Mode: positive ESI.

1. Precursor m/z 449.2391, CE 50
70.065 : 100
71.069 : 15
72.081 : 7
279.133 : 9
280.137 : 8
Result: C22H33N4O6+; most likely C22H32N4O6 as [M+H]+. No structure assigned. (p = 0.98). tR 6.3 min.
Possible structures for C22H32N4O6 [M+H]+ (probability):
- CC(N)C(=O)NC(C(=O)N1CCCC1C(=O)NC(Cc1ccc(O)cc1)C(=O)O)C(C)C (in silico) (10%)
- not listed (90%)
Assigned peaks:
- 70.065 C4H8N+
- 72.081 C4H10N+
- 279.133 C14H19N2O4+

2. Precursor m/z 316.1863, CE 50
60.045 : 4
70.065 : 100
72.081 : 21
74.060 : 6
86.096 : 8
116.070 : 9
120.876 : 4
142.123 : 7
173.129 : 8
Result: C14H26N3O5+; most likely C14H25N3O5 as [M+H]+. No structure assigned. (p = 0.98). tR 6.3 min.
Possible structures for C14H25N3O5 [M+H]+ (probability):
- Thr-Val-Pro, CC(C)C(NC(=O)C(N)C(C)O)C(=O)N1CCCC1C(=O)O (20%)
- not listed (80%)
Assigned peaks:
- 70.065 C4H8N+
- 72.081 C4H10N+
- 74.060 C3H8NO+
- 86.096 C5H12N+
- 116.070 C5H10NO2+
- 142.123 C8H16NO+
- 173.129 C8H17N2O2+

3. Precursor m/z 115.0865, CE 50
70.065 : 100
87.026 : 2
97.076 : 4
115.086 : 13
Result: The ion is C5H11N2O+. May be an in-source fragment. (p = 1.00). tR 6.3 min.
Assigned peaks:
- 70.065 C4H8N+
- 97.076 C5H9N2+
- 115.086 C5H11N2O+ precursor

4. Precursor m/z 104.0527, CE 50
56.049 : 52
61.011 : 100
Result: The ion is C4H10NS+. May be an in-source fragment. (p = 1.00). tR 6.3 min.
Assigned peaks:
- 56.049 C3H6N+
- 61.011 C2H5S+

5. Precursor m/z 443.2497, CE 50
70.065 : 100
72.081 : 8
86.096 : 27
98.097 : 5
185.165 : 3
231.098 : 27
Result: C20H35N4O7+; most likely C20H34N4O7 as [M+H]+. No structure assigned. (p = 0.99). tR 6.3 min.
Possible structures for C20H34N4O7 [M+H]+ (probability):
- CCC(C)C(N)C(=O)NC(C(=O)N1CCCC1C(=O)NC(CC(=O)O)C(=O)O)C(C)C (in silico) (8%)
- CCC(C)C(NC(=O)C(N)C(C)C)C(=O)N1CCCC1C(=O)NC(CC(=O)O)C(=O)O (in silico) (3%)
- not listed (89%)
Assigned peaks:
- 70.065 C4H8N+
- 72.081 C4H10N+
- 86.096 C5H12N+
- 98.097 C6H12N+
- 231.098 C9H15N2O5+

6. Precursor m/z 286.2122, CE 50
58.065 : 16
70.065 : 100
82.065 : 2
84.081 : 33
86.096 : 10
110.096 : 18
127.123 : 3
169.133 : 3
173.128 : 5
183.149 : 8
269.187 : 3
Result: C14H28N3O3+; most likely C14H27N3O3 as [M+H]+. No structure assigned. (p = 0.97). tR 6.3 min.
Assigned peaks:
- 58.065 C3H8N+
- 70.065 C4H8N+
- 84.081 C5H10N+
- 86.096 C5H12N+
- 110.096 C7H12N+
- 173.128 C8H17N2O2+
- 183.149 C10H19N2O+

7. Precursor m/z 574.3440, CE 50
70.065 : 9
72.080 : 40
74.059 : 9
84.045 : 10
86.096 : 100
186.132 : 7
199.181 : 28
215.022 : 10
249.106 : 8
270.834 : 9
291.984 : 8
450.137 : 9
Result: C26H48N5O9+; most likely C26H47N5O9 as [M+H]+. No structure assigned. (p = 0.95). tR 6.3 min.
Assigned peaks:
- 70.065 C4H8N+
- 72.080 C4H10N+
- 74.059 C3H8NO+
- 84.045 C4H6NO+
- 86.096 C5H12N+
- 199.181 C11H23N2O+

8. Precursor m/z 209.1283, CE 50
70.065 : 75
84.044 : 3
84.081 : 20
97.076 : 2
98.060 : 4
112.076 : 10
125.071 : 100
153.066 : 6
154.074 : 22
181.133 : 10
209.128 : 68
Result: The ion is C11H17N2O2+. (p = 0.99). tR 6.3 min.
Assigned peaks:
- 70.065 C4H8N+
- 84.081 C5H10N+
- 98.060 C5H8NO+
- 112.076 C6H10NO+
- 125.071 C6H9N2O+
- 153.066 C7H9N2O2+
- 154.074 C7H10N2O2+•
- 181.133 C10H17N2O+
- 209.128 C11H17N2O2+ precursor

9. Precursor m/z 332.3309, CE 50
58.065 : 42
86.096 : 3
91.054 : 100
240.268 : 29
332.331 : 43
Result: The ion is C23H42N+. Likely class: Benzene and substituted derivatives. (p = 1.00). tR 6.3 min.
Assigned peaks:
- 58.065 C3H8N+
- 91.054 C7H7+
- 240.268 C16H34N+
- 332.331 C23H42N+ precursor

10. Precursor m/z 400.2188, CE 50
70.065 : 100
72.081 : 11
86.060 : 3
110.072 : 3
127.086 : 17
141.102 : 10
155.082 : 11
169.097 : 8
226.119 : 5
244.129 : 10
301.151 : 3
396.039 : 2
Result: C17H30N5O6+; most likely C17H29N5O6 as [M+H]+. No structure assigned. (p = 0.99). tR 6.3 min.
Possible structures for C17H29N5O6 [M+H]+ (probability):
- CC(NC(=O)C1CCCN1C(=O)CNC(=O)C(N)C(C)C)C(=O)NCC(=O)O (in silico) (20%)
- not listed (80%)
Assigned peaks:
- 70.065 C4H8N+
- 72.081 C4H10N+
- 127.086 C6H11N2O+
- 141.102 C7H13N2O+
- 155.082 C7H11N2O2+
- 169.097 C8H13N2O2+
- 226.119 C10H16N3O3+
- 244.129 C10H18N3O4+

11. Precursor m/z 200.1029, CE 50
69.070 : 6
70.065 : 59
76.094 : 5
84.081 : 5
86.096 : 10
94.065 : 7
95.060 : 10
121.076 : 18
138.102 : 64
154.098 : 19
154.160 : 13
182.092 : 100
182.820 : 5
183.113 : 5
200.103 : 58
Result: C8H14N3O3+; most likely C8H13N3O3 as [M+H]+. No structure assigned. (p = 0.75). tR 6.3 min.
Assigned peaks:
- 69.070 C5H9+
- 70.065 C4H8N+
- 84.081 C5H10N+
- 86.096 C5H12N+
- 94.065 C6H8N+
- 95.060 C5H7N2+
- 121.076 C7H9N2+
- 138.102 C7H12N3+
- 154.098 C7H12N3O+
- 182.092 C8H12N3O2+
- 200.103 C8H14N3O3+ precursor

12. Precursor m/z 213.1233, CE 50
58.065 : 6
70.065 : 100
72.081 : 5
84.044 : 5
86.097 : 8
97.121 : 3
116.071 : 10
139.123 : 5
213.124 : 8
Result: C10H17N2O3+; most likely C10H16N2O3 as [M+H]+. No structure assigned. Likely class: Carboxylic acids and derivatives. (p = 1.00). tR 6.3 min.
Possible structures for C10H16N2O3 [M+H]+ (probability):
- Pro-Pro, O=C(O)C1CCCN1C(=O)C1CCCN1 (56%)
- not listed (44%)
Assigned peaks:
- 58.065 C3H8N+
- 70.065 C4H8N+
- 72.081 C4H10N+
- 84.044 C4H6NO+
- 86.097 C5H12N+
- 116.071 C5H10NO2+
- 139.123 C8H15N2+
- 213.124 C10H17N2O3+ precursor

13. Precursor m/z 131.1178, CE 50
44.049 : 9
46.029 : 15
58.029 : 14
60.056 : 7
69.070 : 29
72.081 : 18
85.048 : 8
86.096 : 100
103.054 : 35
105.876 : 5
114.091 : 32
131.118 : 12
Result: C6H15N2O+; most likely C6H14N2O as [M+H]+. No structure assigned. (p = 0.96). tR 6.3 min.
Possible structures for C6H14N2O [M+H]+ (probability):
- N-(5-aminopentyl)formamide, NCCCCCNC=O (45%)
- not listed (55%)
Assigned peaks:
- 44.049 C2H6N+
- 46.029 CH4NO+
- 58.029 C2H4NO+
- 69.070 C5H9+
- 72.081 C4H10N+
- 86.096 C5H12N+
- 114.091 C6H12NO+
- 131.118 C6H15N2O+ precursor

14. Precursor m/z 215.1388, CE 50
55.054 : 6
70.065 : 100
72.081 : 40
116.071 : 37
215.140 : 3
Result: Level 2: H-Pro-Val-OH | C10H18N2O3 | [M+H]+ | CC(C)C(NC(=O)C1CCCN1)C(=O)O. tR 6.3 min.
Assigned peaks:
- 55.054 C4H7+
- 70.065 C4H8N+ pyrrolinium (proline/pyrrolidine immonium)
- 72.081 C4H10N+ valine immonium
- 116.071 C5H10NO2+ (piece *NC(C(=O)O)C(C)C)
- 215.140 C10H19N2O3+ precursor

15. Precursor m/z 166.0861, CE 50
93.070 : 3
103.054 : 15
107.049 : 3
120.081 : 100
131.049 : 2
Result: Level 2: Phenylalanine | C9H11NO2 | [M+H]+ | NC(Cc1ccccc1)C(=O)O. tR 6.3 min.
Assigned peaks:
- 93.070 C7H9+
- 103.054 C8H7+
- 107.049 C7H7O+
- 120.081 C8H10N+
- 131.049 C9H7O+

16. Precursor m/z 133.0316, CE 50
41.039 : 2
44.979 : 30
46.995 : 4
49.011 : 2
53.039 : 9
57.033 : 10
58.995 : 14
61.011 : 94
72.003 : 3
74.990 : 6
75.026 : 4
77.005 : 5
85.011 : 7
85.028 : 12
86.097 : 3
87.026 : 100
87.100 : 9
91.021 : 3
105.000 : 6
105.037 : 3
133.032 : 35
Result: The ion is C5H9O2S+. (p = 1.00). tR 6.3 min.
Assigned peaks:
- 44.979 CHS+
- 53.039 C4H5+
- 57.033 C3H5O+
- 58.995 C2H3S+
- 61.011 C2H5S+
- 74.990 C2H3OS+
- 77.005 C2H5OS+
- 85.011 C4H5S+
- 85.028 C4H5O2+
- 87.026 C4H7S+
- 105.000 C3H5O2S+
- 133.032 C5H9O2S+ precursor

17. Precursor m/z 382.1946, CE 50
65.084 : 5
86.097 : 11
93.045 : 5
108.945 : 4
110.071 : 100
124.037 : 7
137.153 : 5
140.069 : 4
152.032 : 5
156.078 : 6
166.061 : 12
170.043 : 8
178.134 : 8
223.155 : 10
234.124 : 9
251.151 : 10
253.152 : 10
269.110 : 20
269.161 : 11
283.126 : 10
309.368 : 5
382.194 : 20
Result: C16H29N3NaO6+; most likely C16H29N3O6 as [M+Na]+. No structure assigned. (p = 0.91). tR 6.3 min.
Possible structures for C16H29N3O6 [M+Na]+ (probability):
- Ile-Val-Glu, CCC(C)C(N)C(=O)NC(C(=O)NC(CCC(=O)O)C(=O)O)C(C)C (14%)
- Leu-Val-Glu, CC(C)CC(N)C(=O)NC(C(=O)NC(CCC(=O)O)C(=O)O)C(C)C (9%)
- not listed (77%)
Assigned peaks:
- 86.097 C5H12N+
- 93.045 C5H5N2+
- 110.071 C5H8N3+
- 124.037 C4H7NNaO2+
- 140.069 C5H11NNaO2+
- 152.032 C5H7NNaO3+
- 166.061 C7H8N3O2+
- 170.043 C5H9NNaO4+
- 178.134 C10H16N3+
- 223.155 C10H23O5+
- 253.152 C11H22N2NaO3+
- 269.110 C10H18N2NaO5+
- 283.126 C11H20N2NaO5+
- 382.194 C16H29N3NaO6+ precursor

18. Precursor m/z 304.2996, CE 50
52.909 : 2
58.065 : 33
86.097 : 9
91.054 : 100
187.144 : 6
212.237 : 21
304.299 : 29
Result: [M]+ of C21H38N: Benzododecinium, CCCCCCCCCCCC[N+](C)(C)Cc1ccccc1, or an isomer much like it. (p = 0.97). tR 6.3 min.
Possible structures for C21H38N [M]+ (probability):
- Benzododecinium, CCCCCCCCCCCC[N+](C)(C)Cc1ccccc1 (97%)
- not listed (3%)
Assigned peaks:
- 58.065 C3H8N+
- 86.097 C5H12N+
- 91.054 C7H7+
- 212.237 C14H30N+
- 304.299 C21H38N+ precursor

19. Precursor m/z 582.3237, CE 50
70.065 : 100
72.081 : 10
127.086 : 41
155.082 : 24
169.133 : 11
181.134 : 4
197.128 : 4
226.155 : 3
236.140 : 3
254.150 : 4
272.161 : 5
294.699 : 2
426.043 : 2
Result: The ion is C26H44N7O8+. (p = 0.94). tR 6.3 min.
Assigned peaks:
- 70.065 C4H8N+
- 72.081 C4H10N+
- 127.086 C6H11N2O+
- 155.082 C7H11N2O2+
- 169.133 C9H17N2O+
- 197.128 C10H17N2O2+
- 254.150 C12H20N3O3+
- 272.161 C12H22N3O4+

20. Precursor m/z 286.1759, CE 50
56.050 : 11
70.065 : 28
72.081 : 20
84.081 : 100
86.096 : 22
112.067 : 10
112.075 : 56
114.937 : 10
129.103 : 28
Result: The ion is C13H24N3O4+. Likely class: Carboxylic acids and derivatives. May be an in-source fragment. (p = 0.99). tR 6.3 min.
Assigned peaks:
- 56.050 C3H6N+
- 70.065 C4H8N+
- 72.081 C4H10N+
- 84.081 C5H10N+
- 86.096 C5H12N+
- 112.075 C6H10NO+
- 129.103 C6H13N2O+

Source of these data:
Instrument: Thermo Orbitrap Exploris 240
This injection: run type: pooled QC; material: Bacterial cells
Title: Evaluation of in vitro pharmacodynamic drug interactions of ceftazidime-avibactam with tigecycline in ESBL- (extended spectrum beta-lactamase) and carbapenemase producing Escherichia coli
